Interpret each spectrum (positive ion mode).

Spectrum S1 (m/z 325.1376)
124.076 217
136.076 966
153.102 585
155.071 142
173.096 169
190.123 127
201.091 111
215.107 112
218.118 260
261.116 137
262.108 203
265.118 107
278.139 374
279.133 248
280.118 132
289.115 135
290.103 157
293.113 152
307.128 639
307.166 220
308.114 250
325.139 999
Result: The ion is C15H21N2O6+. (p = 0.99). Retention time: 154 s.
Peaks:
  124.076 = C7H10NO+
  136.076 = C8H10NO+ (C7H11NO5 lost)
  153.102 = C8H13N2O+ (C7H8O5 lost)
  155.071 = C8H11O3+ (C7H10N2O3 lost)
  173.096 = C12H13O+ (C3H8N2O5 lost)
  190.123 = C12H16NO+ (C3H5NO5 lost)
  201.091 = C13H13O2+ (C2H8N2O4 lost)
  215.107 = C14H15O2+ (CH6N2O4 lost)
  218.118 = C13H16NO2+ (C2H5NO4 lost)
  262.108 = C14H16NO4+ (CH5NO2 lost)
  265.118 = C13H17N2O4+ (C2H4O2 lost)
  279.133 = C14H19N2O4+ (CH2O2 lost)
  280.118 = C14H18NO5+ (CH3NO lost)
  290.103 = C15H16NO5+ (H2O + NH3 lost)
  293.113 = C14H17N2O5+ (CH4O lost)
  307.128 = C15H19N2O5+ (H2O lost)
  308.114 = C15H18NO6+ (NH3 lost)
  325.139 = C15H21N2O6+ precursor

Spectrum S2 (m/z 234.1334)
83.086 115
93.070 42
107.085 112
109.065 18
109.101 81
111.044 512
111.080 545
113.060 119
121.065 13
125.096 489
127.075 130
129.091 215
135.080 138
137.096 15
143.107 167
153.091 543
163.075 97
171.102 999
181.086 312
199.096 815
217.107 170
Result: The ion is C10H20NO5+. (p = 1.00). Retention time: 176 s.
Peaks:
  83.086 = C6H11+ (C4H9NO5 lost)
  93.070 = C7H9+ (C3H11NO5 lost)
  107.085 = C8H11+ (C2H9NO5 lost)
  109.101 = C8H13+ (C2H7NO5 lost)
  111.044 = C6H7O2+ (C4H13NO3 lost)
  111.080 = C7H11O+ (C3H9NO4 lost)
  113.060 = C6H9O2+ (C4H11NO3 lost)
  125.096 = C8H13O+ (C2H7NO4 lost)
  127.075 = C7H11O2+ (C3H9NO3 lost)
  129.091 = C7H13O2+ (C3H7NO3 lost)
  135.080 = C9H11O+ (CH9NO4 lost)
  143.107 = C8H15O2+ (C2H5NO3 lost)
  153.091 = C9H13O2+ (CH7NO3 lost)
  163.075 = C10H11O2+ (H9NO3 lost)
  171.102 = C9H15O3+ (CH5NO2 lost)
  181.086 = C10H13O3+ (2 H2O + NH3 lost)
  199.096 = C10H15O4+ (H2O + NH3 lost)
  217.107 = C10H17O5+ (NH3 lost)

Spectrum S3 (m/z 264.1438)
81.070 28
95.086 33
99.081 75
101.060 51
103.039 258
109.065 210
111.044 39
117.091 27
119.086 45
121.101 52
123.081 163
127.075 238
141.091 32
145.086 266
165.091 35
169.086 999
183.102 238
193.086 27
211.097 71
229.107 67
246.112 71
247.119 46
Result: The ion is C11H22NO6+. (p = 0.99). Retention time: 156 s.
Peaks:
  99.081 = C6H11O+ (C5H11NO5 lost)
  101.060 = C5H9O2+ (C6H13NO4 lost)
  103.039 = C4H7O3+ (C7H15NO3 lost)
  109.065 = C7H9O+ (C4H13NO5 lost)
  119.086 = C9H11+ (C2H11NO6 lost)
  127.075 = C7H11O2+ (C4H11NO4 lost)
  145.086 = C7H13O3+ (C4H9NO3 lost)
  169.086 = C9H13O3+ (C2H9NO3 lost)
  183.102 = C10H15O3+ (CH7NO3 lost)
  211.097 = C11H15O4+ (2 H2O + NH3 lost)
  229.107 = C11H17O5+ (H2O + NH3 lost)
  247.119 = C11H19O6+ (NH3 lost)

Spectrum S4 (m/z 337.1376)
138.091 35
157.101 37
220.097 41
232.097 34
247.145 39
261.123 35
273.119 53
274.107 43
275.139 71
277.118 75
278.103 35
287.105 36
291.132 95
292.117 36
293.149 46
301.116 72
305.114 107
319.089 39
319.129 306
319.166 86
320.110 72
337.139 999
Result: The ion is C16H21N2O6+. (p = 0.99). Retention time: 149 s.
Peaks:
  138.091 = C8H12NO+ (C8H9NO5 lost)
  157.101 = C12H13+ (C4H8N2O6 lost)
  220.097 = C12H14NO3+ (C4H7NO3 lost)
  232.097 = C13H14NO3+ (C3H7NO3 lost)
  247.145 = C14H19N2O2+ (C2H2O4 lost)
  261.123 = C14H17N2O3+ (C2H4O3 lost)
  274.107 = C15H16NO4+ (CH5NO2 lost)
  275.139 = C15H19N2O3+ (CH2O3 lost)
  277.118 = C14H17N2O4+ (C2H4O2 lost)
  278.103 = C14H16NO5+ (C2H5NO lost)
  292.117 = C15H18NO5+ (CH3NO lost)
  293.149 = C15H21N2O4+ (CO2 lost)
  305.114 = C15H17N2O5+ (CH4O lost)
  319.129 = C16H19N2O5+ (H2O lost)
  337.139 = C16H21N2O6+ precursor

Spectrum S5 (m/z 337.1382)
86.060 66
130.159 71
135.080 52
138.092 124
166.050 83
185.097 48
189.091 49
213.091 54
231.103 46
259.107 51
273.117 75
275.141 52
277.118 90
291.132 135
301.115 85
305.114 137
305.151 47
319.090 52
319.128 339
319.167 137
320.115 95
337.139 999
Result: The ion is C16H21N2O6+. (p = 0.95). Retention time: 155 s.
Peaks:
  86.060 = C4H8NO+
  135.080 = C9H11O+
  138.092 = C8H12NO+ (C8H9NO5 lost)
  166.050 = C8H8NO3+ (C8H13NO3 lost)
  185.097 = C13H13O+ (C3H8N2O5 lost)
  189.091 = C12H13O2+ (C4H8N2O4 lost)
  213.091 = C14H13O2+ (C2H8N2O4 lost)
  259.107 = C14H15N2O3+ (C2H6O3 lost)
  277.118 = C14H17N2O4+ (C2H4O2 lost)
  305.114 = C15H17N2O5+ (CH4O lost)
  319.128 = C16H19N2O5+ (H2O lost)
  337.139 = C16H21N2O6+ precursor

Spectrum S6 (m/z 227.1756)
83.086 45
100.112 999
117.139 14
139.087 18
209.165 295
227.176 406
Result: The ion is C12H23N2O2+. (p = 1.00). Retention time: 155 s.
Peaks:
  83.086 = C6H11+ (C6H12N2O2 lost)
  100.112 = C6H14N+ (C6H9NO2 lost)
  209.165 = C12H21N2O+ (H2O lost)
  227.176 = C12H23N2O2+ precursor

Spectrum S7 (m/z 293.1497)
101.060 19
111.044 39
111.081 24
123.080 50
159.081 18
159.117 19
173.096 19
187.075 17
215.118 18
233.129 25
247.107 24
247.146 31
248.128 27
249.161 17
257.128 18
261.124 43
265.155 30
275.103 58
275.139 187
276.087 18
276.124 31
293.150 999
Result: The ion is C15H21N2O4+. (p = 0.99). Retention time: 157 s.
Chance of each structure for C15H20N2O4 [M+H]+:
  Epiderstatin, CC1CC(C)C(O)=NC1=CC(=O)CC1CC(=O)N=C(O)C1, p=0.13
  something else, p=0.87
Peaks:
  101.060 = C5H9O2+ (C10H12N2O2 lost)
  111.044 = C6H7O2+ (C9H14N2O2 lost)
  111.081 = C7H11O+ (C8H10N2O3 lost)
  159.081 = C11H11O+ (C4H10N2O3 lost)
  159.117 = C12H15+ (C3H6N2O4 lost)
  173.096 = C12H13O+ (C3H8N2O3 lost)
  187.075 = C12H11O2+ (C3H10N2O2 lost)
  215.118 = C13H15N2O+ (C2H6O3 lost)
  233.129 = C13H17N2O2+ (C2H4O2 lost)
  247.107 = C13H15N2O3+ (C2H6O lost)
  248.128 = C14H18NO3+ (CH3NO lost)
  257.128 = C15H17N2O2+ (2 H2O lost)
  261.124 = C14H17N2O3+ (CH4O lost)
  265.155 = C14H21N2O3+ (CO lost)
  275.139 = C15H19N2O3+ (H2O lost)
  276.124 = C15H18NO4+ (NH3 lost)
  293.150 = C15H21N2O4+ precursor

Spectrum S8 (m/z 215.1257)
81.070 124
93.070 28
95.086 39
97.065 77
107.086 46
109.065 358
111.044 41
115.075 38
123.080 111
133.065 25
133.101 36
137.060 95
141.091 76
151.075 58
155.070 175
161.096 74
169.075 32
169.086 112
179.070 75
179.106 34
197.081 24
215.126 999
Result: Likely formula C9H20O4 ([M+Na]+, ion C9H20NaO4+). Another ion of the same compound would help confirm this. (p = 0.90). Retention time: 164 s.
Peaks:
  81.070 = C6H9+ (C3H11NaO4 lost)
  93.070 = C7H9+ (C2H11NaO4 lost)
  95.086 = C7H11+ (C2H9NaO4 lost)
  97.065 = C6H9O+ (C3H11NaO3 lost)
  107.086 = C8H11+ (CH9NaO4 lost)
  109.065 = C7H9O+ (C2H11NaO3 lost)
  115.075 = C6H11O2+ (C3H9NaO2 lost)
  141.091 = C8H13O2+ (CH7NaO2 lost)
  215.126 = C9H20NaO4+ precursor

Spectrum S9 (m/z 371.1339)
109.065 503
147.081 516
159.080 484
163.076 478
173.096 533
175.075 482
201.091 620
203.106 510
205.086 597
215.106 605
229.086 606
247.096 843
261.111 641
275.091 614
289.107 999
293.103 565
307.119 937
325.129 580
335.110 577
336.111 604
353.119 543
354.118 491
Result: Likely formula C17H22O9 ([M+H]+, ion C17H23O9+). (p = 0.97). Retention time: 179 s.
Peaks:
  109.065 = C7H9O+
  147.081 = C10H11O+
  159.080 = C11H11O+
  163.076 = C10H11O2+
  173.096 = C12H13O+ (C5H10O8 lost)
  175.075 = C11H11O2+ (C6H12O7 lost)
  201.091 = C13H13O2+ (C4H10O7 lost)
  203.106 = C13H15O2+ (C4H8O7 lost)
  205.086 = C12H13O3+ (C5H10O6 lost)
  215.106 = C14H15O2+ (C3H8O7 lost)
  229.086 = C14H13O3+ (C3H10O6 lost)
  247.096 = C14H15O4+ (C3H8O5 lost)
  261.111 = C15H17O4+ (C2H6O5 lost)
  275.091 = C15H15O5+ (C2H8O4 lost)
  289.107 = C16H17O5+ (CH6O4 lost)
  293.103 = C15H17O6+ (C2H6O3 lost)
  307.119 = C16H19O6+ (CH2O2 + H2O lost)
  325.129 = C16H21O7+ (CH2O2 lost)

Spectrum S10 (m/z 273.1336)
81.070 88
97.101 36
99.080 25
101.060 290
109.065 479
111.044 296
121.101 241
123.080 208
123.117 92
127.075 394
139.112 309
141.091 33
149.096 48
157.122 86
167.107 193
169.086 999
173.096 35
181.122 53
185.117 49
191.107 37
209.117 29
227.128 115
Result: The ion is C13H21O6+. (p = 0.99). Retention time: 186 s.
Peaks:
  81.070 = C6H9+ (C7H12O6 lost)
  101.060 = C5H9O2+ (C8H12O4 lost)
  109.065 = C7H9O+ (C6H12O5 lost)
  111.044 = C6H7O2+ (C7H14O4 lost)
  123.117 = C9H15+ (C4H6O6 lost)
  127.075 = C7H11O2+ (C6H10O4 lost)
  139.112 = C9H15O+ (C4H6O5 lost)
  149.096 = C10H13O+ (C3H8O5 lost)
  157.122 = C9H17O2+ (C4H4O4 lost)
  167.107 = C10H15O2+ (C3H6O4 lost)
  169.086 = C9H13O3+ (C4H8O3 lost)
  181.122 = C11H17O2+ (C2H4O4 lost)
  185.117 = C10H17O3+ (C3H4O3 lost)
  227.128 = C12H19O4+ (CH2O2 lost)

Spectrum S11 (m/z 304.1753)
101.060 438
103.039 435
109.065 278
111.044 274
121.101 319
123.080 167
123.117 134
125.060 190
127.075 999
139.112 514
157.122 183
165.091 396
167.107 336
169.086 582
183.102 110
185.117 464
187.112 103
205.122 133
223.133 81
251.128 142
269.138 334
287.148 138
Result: The ion is C14H26NO6+. (p = 1.00). Retention time: 179 s.
Peaks:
  101.060 = C5H9O2+
  103.039 = C4H7O3+
  109.065 = C7H9O+ (C7H17NO5 lost)
  111.044 = C6H7O2+ (C8H19NO4 lost)
  123.117 = C9H15+ (C5H11NO6 lost)
  125.060 = C7H9O2+ (C7H17NO4 lost)
  127.075 = C7H11O2+ (C7H15NO4 lost)
  139.112 = C9H15O+ (C5H11NO5 lost)
  157.122 = C9H17O2+ (C5H9NO4 lost)
  165.091 = C10H13O2+ (C4H13NO4 lost)
  167.107 = C10H15O2+ (C4H11NO4 lost)
  169.086 = C9H13O3+ (C5H13NO3 lost)
  183.102 = C10H15O3+ (C4H11NO3 lost)
  185.117 = C10H17O3+ (C4H9NO3 lost)
  187.112 = C13H15O+ (CH11NO5 lost)
  205.122 = C13H17O2+ (CH9NO4 lost)
  223.133 = C13H19O3+ (CH7NO3 lost)
  251.128 = C14H19O4+ (2 H2O + NH3 lost)
  269.138 = C14H21O5+ (H2O + NH3 lost)
  287.148 = C14H23O6+ (NH3 lost)

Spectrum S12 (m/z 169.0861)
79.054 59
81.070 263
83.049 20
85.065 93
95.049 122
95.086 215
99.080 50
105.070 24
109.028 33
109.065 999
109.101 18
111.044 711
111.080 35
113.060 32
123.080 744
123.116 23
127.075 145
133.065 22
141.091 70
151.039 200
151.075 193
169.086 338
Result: The ion is C9H13O3+. (p = 1.00). Retention time: 188 s.
Peaks:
  79.054 = C6H7+ (C3H6O3 lost)
  81.070 = C6H9+ (C3H4O3 lost)
  85.065 = C5H9O+ (C4H4O2 lost)
  95.049 = C6H7O+ (C3H6O2 lost)
  95.086 = C7H11+ (C2H2O3 lost)
  99.080 = C6H11O+ (C3H2O2 lost)
  109.065 = C7H9O+ (C2H4O2 lost)
  111.044 = C6H7O2+ (C3H6O lost)
  127.075 = C7H11O2+ (C2H2O lost)
  141.091 = C8H13O2+ (CO lost)
  151.075 = C9H11O2+ (H2O lost)
  169.086 = C9H13O3+ precursor

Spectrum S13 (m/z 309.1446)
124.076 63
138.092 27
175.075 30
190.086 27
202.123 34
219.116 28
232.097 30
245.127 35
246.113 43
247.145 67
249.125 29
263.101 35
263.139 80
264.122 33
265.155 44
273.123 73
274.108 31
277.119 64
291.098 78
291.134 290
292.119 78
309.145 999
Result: The ion is C15H21N2O5+. (p = 0.99). Retention time: 146 s.
Peaks:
  124.076 = C7H10NO+ (C8H11NO4 lost)
  138.092 = C8H12NO+ (C7H9NO4 lost)
  175.075 = C11H11O2+ (C4H10N2O3 lost)
  190.086 = C11H12NO2+ (C4H9NO3 lost)
  202.123 = C13H16NO+ (C2H5NO4 lost)
  232.097 = C13H14NO3+ (C2H7NO2 lost)
  246.113 = C14H16NO3+ (CH5NO2 lost)
  247.145 = C14H19N2O2+ (CH2O3 lost)
  263.139 = C14H19N2O3+ (CH2O2 lost)
  265.155 = C14H21N2O3+ (CO2 lost)
  273.123 = C15H17N2O3+ (2 H2O lost)
  274.108 = C15H16NO4+ (H2O + NH3 lost)
  277.119 = C14H17N2O4+ (CH4O lost)
  291.134 = C15H19N2O4+ (H2O lost)
  309.145 = C15H21N2O5+ precursor

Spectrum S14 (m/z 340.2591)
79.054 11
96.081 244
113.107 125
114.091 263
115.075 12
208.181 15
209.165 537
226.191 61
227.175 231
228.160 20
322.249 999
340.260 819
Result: The ion is C18H34N3O3+. Class: Lactams. (p = 0.99). Retention time: 175 s.
Peaks:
  96.081 = C6H10N+
  113.107 = C6H13N2+
  114.091 = C6H12NO+
  209.165 = C12H21N2O+ (C6H13NO2 lost)
  226.191 = C12H24N3O+ (C6H10O2 lost)
  227.175 = C12H23N2O2+ (C6H11NO lost)
  322.249 = C18H32N3O2+ (H2O lost)
  340.260 = C18H34N3O3+ precursor

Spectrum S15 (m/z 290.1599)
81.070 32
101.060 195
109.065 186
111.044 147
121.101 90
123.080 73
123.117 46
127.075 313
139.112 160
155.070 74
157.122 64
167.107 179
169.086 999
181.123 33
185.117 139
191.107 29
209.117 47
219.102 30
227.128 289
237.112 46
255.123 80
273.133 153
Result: The ion is C13H24NO6+. (p = 0.99). Retention time: 187 s.
Peaks:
  101.060 = C5H9O2+ (C8H15NO4 lost)
  109.065 = C7H9O+ (C6H15NO5 lost)
  111.044 = C6H7O2+ (C7H17NO4 lost)
  123.117 = C9H15+ (C4H9NO6 lost)
  127.075 = C7H11O2+ (C6H13NO4 lost)
  139.112 = C9H15O+ (C4H9NO5 lost)
  155.070 = C8H11O3+ (C5H13NO3 lost)
  157.122 = C9H17O2+ (C4H7NO4 lost)
  167.107 = C10H15O2+ (C3H9NO4 lost)
  169.086 = C9H13O3+ (C4H11NO3 lost)
  185.117 = C10H17O3+ (C3H7NO3 lost)
  209.117 = C12H17O3+ (CH7NO3 lost)
  227.128 = C12H19O4+ (CH5NO2 lost)
  237.112 = C13H17O4+ (2 H2O + NH3 lost)
  255.123 = C13H19O5+ (H2O + NH3 lost)
  273.133 = C13H21O6+ (NH3 lost)

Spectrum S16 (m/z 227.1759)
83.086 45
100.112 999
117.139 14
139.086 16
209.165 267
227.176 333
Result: The ion is C12H23N2O2+. (p = 1.00). Retention time: 149 s.
Peaks:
  83.086 = C6H11+ (C6H12N2O2 lost)
  100.112 = C6H14N+ (C6H9NO2 lost)
  209.165 = C12H21N2O+ (H2O lost)
  227.176 = C12H23N2O2+ precursor

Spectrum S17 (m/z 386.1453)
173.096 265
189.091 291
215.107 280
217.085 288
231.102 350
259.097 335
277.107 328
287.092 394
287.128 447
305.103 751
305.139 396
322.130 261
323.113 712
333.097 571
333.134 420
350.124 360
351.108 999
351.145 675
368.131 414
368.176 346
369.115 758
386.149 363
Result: The ion is C17H24NO9+. (p = 1.00). Retention time: 165 s.
Peaks:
  173.096 = C12H13O+
  189.091 = C12H13O2+ (C5H11NO7 lost)
  215.107 = C14H15O2+ (C3H9NO7 lost)
  217.085 = C13H13O3+ (C4H11NO6 lost)
  231.102 = C14H15O3+ (C3H9NO6 lost)
  259.097 = C15H15O4+ (C2H9NO5 lost)
  277.107 = C15H17O5+ (C2H7NO4 lost)
  287.092 = C16H15O5+ (CH9NO4 lost)
  305.103 = C16H17O6+ (CH7NO3 lost)
  323.113 = C16H19O7+ (CH5NO2 lost)
  333.097 = C17H17O7+ (2 H2O + NH3 lost)
  350.124 = C17H20NO7+ (2 H2O lost)
  351.108 = C17H19O8+ (H2O + NH3 lost)
  386.149 = C17H24NO9+ precursor

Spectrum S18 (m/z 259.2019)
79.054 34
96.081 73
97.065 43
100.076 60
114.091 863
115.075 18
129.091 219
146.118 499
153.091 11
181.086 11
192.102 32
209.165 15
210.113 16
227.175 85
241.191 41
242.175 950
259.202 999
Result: Likely formula C13H26N2O3 ([M+H]+, ion C13H27N2O3+). (p = 0.98). Retention time: 167 s.
Chance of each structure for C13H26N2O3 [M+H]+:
  methyl 6-(6-aminohexanoylamino)hexanoate, COC(=O)CCCCCNC(=O)CCCCCN (in silico), p=0.21
  something else, p=0.79
Peaks:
  96.081 = C6H10N+ (C7H17NO3 lost)
  97.065 = C6H9O+ (C7H18N2O2 lost)
  100.076 = C5H10NO+ (C8H17NO2 lost)
  114.091 = C6H12NO+ (C7H15NO2 lost)
  129.091 = C7H13O2+ (C6H14N2O lost)
  146.118 = C7H16NO2+ (C6H11NO lost)
  227.175 = C12H23N2O2+ (CH4O lost)
  241.191 = C13H25N2O2+ (H2O lost)
  242.175 = C13H24NO3+ (NH3 lost)
  259.202 = C13H27N2O3+ precursor

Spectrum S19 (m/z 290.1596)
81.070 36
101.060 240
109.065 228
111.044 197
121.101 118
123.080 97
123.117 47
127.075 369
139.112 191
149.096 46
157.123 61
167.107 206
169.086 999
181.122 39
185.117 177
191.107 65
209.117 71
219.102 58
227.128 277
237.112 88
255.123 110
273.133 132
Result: The ion is C13H24NO6+. (p = 0.99). Retention time: 182 s.
Peaks:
  101.060 = C5H9O2+ (C8H15NO4 lost)
  109.065 = C7H9O+ (C6H15NO5 lost)
  111.044 = C6H7O2+ (C7H17NO4 lost)
  123.117 = C9H15+ (C4H9NO6 lost)
  127.075 = C7H11O2+ (C6H13NO4 lost)
  139.112 = C9H15O+ (C4H9NO5 lost)
  149.096 = C10H13O+ (C3H11NO5 lost)
  157.123 = C9H17O2+ (C4H7NO4 lost)
  167.107 = C10H15O2+ (C3H9NO4 lost)
  169.086 = C9H13O3+ (C4H11NO3 lost)
  185.117 = C10H17O3+ (C3H7NO3 lost)
  191.107 = C12H15O2+ (CH9NO4 lost)
  209.117 = C12H17O3+ (CH7NO3 lost)
  219.102 = C13H15O3+ (H9NO3 lost)
  227.128 = C12H19O4+ (CH5NO2 lost)
  237.112 = C13H17O4+ (2 H2O + NH3 lost)
  255.123 = C13H19O5+ (H2O + NH3 lost)
  273.133 = C13H21O6+ (NH3 lost)

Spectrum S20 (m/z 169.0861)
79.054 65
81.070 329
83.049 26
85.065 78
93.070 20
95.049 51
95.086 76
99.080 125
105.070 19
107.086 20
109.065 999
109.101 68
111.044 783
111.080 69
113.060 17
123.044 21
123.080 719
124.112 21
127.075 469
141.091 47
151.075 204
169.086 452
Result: The ion is C9H13O3+. (p = 1.00). Retention time: 182 s.
Peaks:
  79.054 = C6H7+ (C3H6O3 lost)
  81.070 = C6H9+ (C3H4O3 lost)
  85.065 = C5H9O+ (C4H4O2 lost)
  95.049 = C6H7O+ (C3H6O2 lost)
  95.086 = C7H11+ (C2H2O3 lost)
  99.080 = C6H11O+ (C3H2O2 lost)
  109.065 = C7H9O+ (C2H4O2 lost)
  111.044 = C6H7O2+ (C3H6O lost)
  111.080 = C7H11O+ (C2H2O2 lost)
  127.075 = C7H11O2+ (C2H2O lost)
  141.091 = C8H13O2+ (CO lost)
  151.075 = C9H11O2+ (H2O lost)
  169.086 = C9H13O3+ precursor

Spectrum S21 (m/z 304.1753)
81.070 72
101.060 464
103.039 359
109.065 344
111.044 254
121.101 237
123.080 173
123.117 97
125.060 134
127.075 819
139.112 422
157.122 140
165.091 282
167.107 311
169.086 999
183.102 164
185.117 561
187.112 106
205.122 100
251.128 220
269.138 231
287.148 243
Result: Likely formula C14H22O6 ([M+NH4]+, ion C14H26NO6+). (p = 0.99). Retention time: 173 s.
Peaks:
  81.070 = C6H9+
  101.060 = C5H9O2+
  103.039 = C4H7O3+
  109.065 = C7H9O+ (C7H17NO5 lost)
  111.044 = C6H7O2+ (C8H19NO4 lost)
  123.117 = C9H15+ (C5H11NO6 lost)
  125.060 = C7H9O2+ (C7H17NO4 lost)
  127.075 = C7H11O2+ (C7H15NO4 lost)
  139.112 = C9H15O+ (C5H11NO5 lost)
  157.122 = C9H17O2+ (C5H9NO4 lost)
  165.091 = C10H13O2+ (C4H13NO4 lost)
  167.107 = C10H15O2+ (C4H11NO4 lost)
  169.086 = C9H13O3+ (C5H13NO3 lost)
  183.102 = C10H15O3+ (C4H11NO3 lost)
  185.117 = C10H17O3+ (C4H9NO3 lost)
  187.112 = C13H15O+ (CH11NO5 lost)
  205.122 = C13H17O2+ (CH9NO4 lost)
  251.128 = C14H19O4+ (2 H2O + NH3 lost)
  269.138 = C14H21O5+ (H2O + NH3 lost)
  287.148 = C14H23O6+ (NH3 lost)

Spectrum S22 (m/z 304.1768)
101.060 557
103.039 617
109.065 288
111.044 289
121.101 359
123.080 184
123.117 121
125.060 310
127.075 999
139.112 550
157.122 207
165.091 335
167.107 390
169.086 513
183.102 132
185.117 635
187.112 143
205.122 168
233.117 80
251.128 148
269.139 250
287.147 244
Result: Likely formula C14H22O6 ([M+NH4]+, ion C14H26NO6+). (p = 0.99). Retention time: 165 s.
Peaks:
  101.060 = C5H9O2+
  103.039 = C4H7O3+
  109.065 = C7H9O+ (C7H17NO5 lost)
  111.044 = C6H7O2+ (C8H19NO4 lost)
  123.117 = C9H15+ (C5H11NO6 lost)
  125.060 = C7H9O2+ (C7H17NO4 lost)
  127.075 = C7H11O2+ (C7H15NO4 lost)
  139.112 = C9H15O+ (C5H11NO5 lost)
  157.122 = C9H17O2+ (C5H9NO4 lost)
  165.091 = C10H13O2+ (C4H13NO4 lost)
  167.107 = C10H15O2+ (C4H11NO4 lost)
  169.086 = C9H13O3+ (C5H13NO3 lost)
  183.102 = C10H15O3+ (C4H11NO3 lost)
  185.117 = C10H17O3+ (C4H9NO3 lost)
  187.112 = C13H15O+ (CH11NO5 lost)
  205.122 = C13H17O2+ (CH9NO4 lost)
  233.117 = C14H17O3+ (H9NO3 lost)
  251.128 = C14H19O4+ (2 H2O + NH3 lost)
  269.139 = C14H21O5+ (H2O + NH3 lost)

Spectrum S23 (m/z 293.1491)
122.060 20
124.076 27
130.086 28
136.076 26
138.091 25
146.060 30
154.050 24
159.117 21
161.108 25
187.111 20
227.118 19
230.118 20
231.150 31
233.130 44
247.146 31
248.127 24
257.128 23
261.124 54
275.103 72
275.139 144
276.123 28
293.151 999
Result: The ion is C15H21N2O4+. (p = 0.99). Retention time: 162 s.
Chance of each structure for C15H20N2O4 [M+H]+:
  Epiderstatin, CC1CC(C)C(O)=NC1=CC(=O)CC1CC(=O)N=C(O)C1, p=0.06
  Bripiodionen, CC(C)C1OC(=C2C(=O)C(CC(N)=O)N=C2O)C=CC1C, p=0.06
  something else, p=0.88
Peaks:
  122.060 = C7H8NO+ (C8H13NO3 lost)
  124.076 = C7H10NO+ (C8H11NO3 lost)
  130.086 = C6H12NO2+ (C9H9NO2 lost)
  136.076 = C8H10NO+ (C7H11NO3 lost)
  138.091 = C8H12NO+ (C7H9NO3 lost)
  146.060 = C9H8NO+ (C6H13NO3 lost)
  154.050 = C7H8NO3+ (C8H13NO lost)
  159.117 = C12H15+ (C3H6N2O4 lost)
  161.108 = C10H13N2+ (C5H8O4 lost)
  187.111 = C13H15O+ (C2H6N2O3 lost)
  227.118 = C14H15N2O+ (CH6O3 lost)
  230.118 = C14H16NO2+ (CH5NO2 lost)
  231.150 = C14H19N2O+ (CH2O3 lost)
  248.127 = C14H18NO3+ (CH3NO lost)
  257.128 = C15H17N2O2+ (2 H2O lost)
  261.124 = C14H17N2O3+ (CH4O lost)
  275.139 = C15H19N2O3+ (H2O lost)
  276.123 = C15H18NO4+ (NH3 lost)
  293.151 = C15H21N2O4+ precursor

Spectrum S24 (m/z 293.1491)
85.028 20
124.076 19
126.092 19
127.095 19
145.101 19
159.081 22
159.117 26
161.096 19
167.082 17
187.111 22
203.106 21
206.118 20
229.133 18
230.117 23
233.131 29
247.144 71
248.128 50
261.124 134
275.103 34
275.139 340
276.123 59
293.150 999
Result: The ion is C15H21N2O4+. (p = 1.00). Retention time: 169 s.
Peaks:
  85.028 = C4H5O2+
  124.076 = C7H10NO+ (C8H11NO3 lost)
  126.092 = C7H12NO+ (C8H9NO3 lost)
  145.101 = C11H13+ (C4H8N2O4 lost)
  159.081 = C11H11O+ (C4H10N2O3 lost)
  159.117 = C12H15+ (C3H6N2O4 lost)
  161.096 = C11H13O+ (C4H8N2O3 lost)
  167.082 = C8H11N2O2+ (C7H10O2 lost)
  187.111 = C13H15O+ (C2H6N2O3 lost)
  203.106 = C13H15O2+ (C2H6N2O2 lost)
  206.118 = C12H16NO2+ (C3H5NO2 lost)
  229.133 = C14H17N2O+ (CH2O2 + H2O lost)
  230.117 = C14H16NO2+ (CH5NO2 lost)
  247.144 = C14H19N2O2+ (CH2O2 lost)
  248.128 = C14H18NO3+ (CH3NO lost)
  261.124 = C14H17N2O3+ (CH4O lost)
  275.139 = C15H19N2O3+ (H2O lost)
  276.123 = C15H18NO4+ (NH3 lost)
  293.150 = C15H21N2O4+ precursor

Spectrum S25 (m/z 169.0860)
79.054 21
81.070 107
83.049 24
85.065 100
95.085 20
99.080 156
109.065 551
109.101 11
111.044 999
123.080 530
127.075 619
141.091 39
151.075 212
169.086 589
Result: The ion is C9H13O3+. (p = 1.00). Retention time: 176 s.
Peaks:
  81.070 = C6H9+ (C3H4O3 lost)
  85.065 = C5H9O+ (C4H4O2 lost)
  99.080 = C6H11O+ (C3H2O2 lost)
  109.065 = C7H9O+ (C2H4O2 lost)
  111.044 = C6H7O2+ (C3H6O lost)
  127.075 = C7H11O2+ (C2H2O lost)
  151.075 = C9H11O2+ (H2O lost)
  169.086 = C9H13O3+ precursor

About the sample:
Source given for the study: environmental samples
MS platform: Q Exactive
Sample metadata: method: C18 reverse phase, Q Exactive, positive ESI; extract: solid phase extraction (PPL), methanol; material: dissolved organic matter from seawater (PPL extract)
Project: Lab ETNP 2017 and 2018
Tags: DOM, marine metabolomes
